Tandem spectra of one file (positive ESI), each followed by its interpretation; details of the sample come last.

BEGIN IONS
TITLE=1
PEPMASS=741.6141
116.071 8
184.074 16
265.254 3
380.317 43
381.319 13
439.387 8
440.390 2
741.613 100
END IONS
No confident match or formula. RT 8.7 min.

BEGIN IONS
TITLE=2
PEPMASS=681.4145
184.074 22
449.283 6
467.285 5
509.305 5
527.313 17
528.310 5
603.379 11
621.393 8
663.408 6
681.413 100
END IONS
Unassigned. RT 9.0 min.

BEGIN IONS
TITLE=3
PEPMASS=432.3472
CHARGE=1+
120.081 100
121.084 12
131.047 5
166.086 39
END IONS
Level 2: C27H45NO3 | [M+H]+ | C(CCCCCCCCCCCCCC)CCC(=O)NC(Cc1ccccc1)C(=O)O The spectrum does not place double bonds or branches. RT 9.1 min.
Assigned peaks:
120.081: C8H10N+
166.086: C9H12NO2+

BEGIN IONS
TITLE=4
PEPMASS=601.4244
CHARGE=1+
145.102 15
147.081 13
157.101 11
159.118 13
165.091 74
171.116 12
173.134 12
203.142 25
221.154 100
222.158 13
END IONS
The ion is C40H57O4+. Class: Prenol lipids. Confidence 1.00. RT 9.1 min.
Assigned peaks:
145.102: C11H13+
147.081: C10H11O+
157.101: C12H13+
165.091: C10H13O2+
171.116: C13H15+
221.154: C14H21O2+

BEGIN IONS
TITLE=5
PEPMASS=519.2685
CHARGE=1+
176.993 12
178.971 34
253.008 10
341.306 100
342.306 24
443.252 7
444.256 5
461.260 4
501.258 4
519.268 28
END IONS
C23H45NaO9P+; most likely C23H45O9P as [M+Na]+. No structure assigned. Class: Glycerophospholipids. Confidence 0.91. RT 9.1 min.
Assigned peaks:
176.993: C3H7NaO5P+
178.971: C2H5NaO6P+
253.008: C5H11NaO8P+
341.306: C21H41O3+
443.252: C21H41NaO6P+ (loss of C2H4O3)
501.258: C23H43NaO8P+ (loss of H2O)
519.268: precursor
Structure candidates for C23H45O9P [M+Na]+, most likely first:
CCCCCCCCCCCCCCCCCC(=O)OCC(O)COP(=O)(O)OCC(=O)O (in silico), p=0.19
something else, p=0.81

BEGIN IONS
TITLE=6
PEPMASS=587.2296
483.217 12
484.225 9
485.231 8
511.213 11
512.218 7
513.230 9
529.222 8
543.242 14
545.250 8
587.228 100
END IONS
Unassigned. RT 9.1 min.

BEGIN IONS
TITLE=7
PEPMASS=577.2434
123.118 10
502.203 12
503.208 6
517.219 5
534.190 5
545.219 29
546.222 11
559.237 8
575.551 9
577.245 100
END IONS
No annotation. RT 9.2 min.

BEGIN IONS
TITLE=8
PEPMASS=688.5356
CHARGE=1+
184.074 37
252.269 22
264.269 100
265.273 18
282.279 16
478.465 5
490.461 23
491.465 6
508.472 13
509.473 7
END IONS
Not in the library, but it fragments like HexCer 30:1;O2 offset by +44.0262 = +C2H4O. So [M+H]+ of C38H73NO9. The formula is firmer than the structure. RT 9.2 min.
Assigned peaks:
252.269: C17H34N+
264.269: C18H34N+
282.279: C18H36NO+
490.461: C32H60NO2+
508.472: C32H62NO3+

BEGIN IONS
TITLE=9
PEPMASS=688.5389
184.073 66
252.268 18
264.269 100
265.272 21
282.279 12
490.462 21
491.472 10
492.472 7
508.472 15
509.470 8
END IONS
No annotation. RT 9.3 min.

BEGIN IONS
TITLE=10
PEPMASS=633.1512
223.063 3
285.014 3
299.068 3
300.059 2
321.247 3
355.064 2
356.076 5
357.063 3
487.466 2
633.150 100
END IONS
Not annotated. RT 9.3 min.

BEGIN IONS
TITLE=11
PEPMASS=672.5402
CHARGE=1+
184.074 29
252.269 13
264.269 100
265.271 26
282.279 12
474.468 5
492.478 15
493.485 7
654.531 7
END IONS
Level 3: HexCer 18:1;O2/14:0 | C38H73NO8 | [M+H]+. RT 9.5 min.
Assigned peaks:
252.269: C17H34N+
264.269: C18H34N+
282.279: C18H36NO+
474.468: C32H60NO+
492.478: C32H62NO2+
654.531: C38H72NO7+ (loss of H2O)

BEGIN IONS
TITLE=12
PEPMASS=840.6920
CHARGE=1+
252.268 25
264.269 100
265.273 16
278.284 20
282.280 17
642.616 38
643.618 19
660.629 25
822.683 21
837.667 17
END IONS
C49H94NO9+; most likely C49H93NO9 as [M+H]+. No structure assigned. Class: Sphingolipids. Confidence 0.98. RT 9.5 min.
Assigned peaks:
252.268: C17H34N+
264.269: C18H34N+
278.284: C19H36N+
643.618: C47H79+
660.629: C43H82NO3+
822.683: C49H92NO8+ (loss of H2O)

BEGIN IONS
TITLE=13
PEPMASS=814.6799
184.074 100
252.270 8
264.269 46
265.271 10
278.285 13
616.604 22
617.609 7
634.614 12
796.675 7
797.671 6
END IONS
Not annotated. RT 9.8 min.

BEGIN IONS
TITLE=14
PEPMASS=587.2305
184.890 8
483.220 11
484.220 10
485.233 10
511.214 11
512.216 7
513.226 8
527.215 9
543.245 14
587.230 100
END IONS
Unassigned. RT 9.9 min.

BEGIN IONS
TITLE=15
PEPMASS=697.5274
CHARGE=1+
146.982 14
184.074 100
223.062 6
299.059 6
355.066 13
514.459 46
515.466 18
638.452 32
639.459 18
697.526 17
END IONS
The ion is C37H75N2NaO6P+. Confidence 0.98. RT 9.9 min.
Assigned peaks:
146.982: C2H5NaO4P+
514.459: C32H61NNaO2+
638.452: C34H66NNaO6P+ (loss of C3H9N)
697.526: precursor

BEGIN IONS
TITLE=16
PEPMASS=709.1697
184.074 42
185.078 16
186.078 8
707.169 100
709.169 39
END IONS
No annotation. RT 9.9 min.

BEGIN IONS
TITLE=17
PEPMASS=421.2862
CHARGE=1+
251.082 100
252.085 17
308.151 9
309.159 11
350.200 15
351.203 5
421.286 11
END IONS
C27H37N2O2+; most likely C27H36N2O2 as [M+H]+. No structure assigned. Class: Anthracenes. Confidence 0.99. RT 10.0 min.
Assigned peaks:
251.082: C15H11N2O2+
309.159: C19H21N2O2+
350.200: C22H26N2O2+•
421.286: precursor
Structure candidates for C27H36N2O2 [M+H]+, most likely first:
1-(2-ethylhexylamino)-4-(pentylamino)anthracene-9,10-dione, CCCCCNc1ccc(NCC(CC)CCCC)c2c1C(=O)c1ccccc1C2=O, p=0.10
CCCCCCCCNc1ccc(NCCCCC)c2c1C(=O)c1ccccc1C2=O (in silico), p=0.09
CCCCC(CC)CNc1ccc(NCCC(C)C)c2c1C(=O)c1ccccc1C2=O, p=0.09
something else, p=0.72

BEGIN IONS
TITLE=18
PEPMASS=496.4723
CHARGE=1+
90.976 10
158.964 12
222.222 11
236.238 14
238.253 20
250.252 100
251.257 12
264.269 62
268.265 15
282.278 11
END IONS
[M+H]+ of Cer 31:1;O2, C31H61NO3 (rule-based lipid annotation). RT 10.2 min.
Assigned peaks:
222.222: C15H28N+
236.238: C16H30N+
238.253: C16H32N+
250.252: C17H32N+
264.269: C18H34N+

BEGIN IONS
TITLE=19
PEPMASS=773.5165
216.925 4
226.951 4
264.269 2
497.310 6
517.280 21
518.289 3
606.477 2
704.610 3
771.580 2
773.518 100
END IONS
No confident match or formula. RT 10.2 min.

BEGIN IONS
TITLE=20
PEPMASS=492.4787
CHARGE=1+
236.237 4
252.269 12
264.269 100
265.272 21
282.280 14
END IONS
Fragments are those of a ceramide. Mass fits Cer 18:1;O2/14:0, C32H63NO3, as [M+H-H2O]+. RT 10.5 min.
Assigned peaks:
236.237: C16H30N+
252.269: C17H34N+
264.269: C18H34N+
282.280: C18H36NO+

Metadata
Sample origin: Kyphosus
Acquired on: maXis
Gut section: midgut
Extract: 50% MeOH/H2O
Material: gut digesta
Method: polar C18, ESI positive, DDA, maXis HD
Data set: Fishgut Samples from Kona June 2019
Accession: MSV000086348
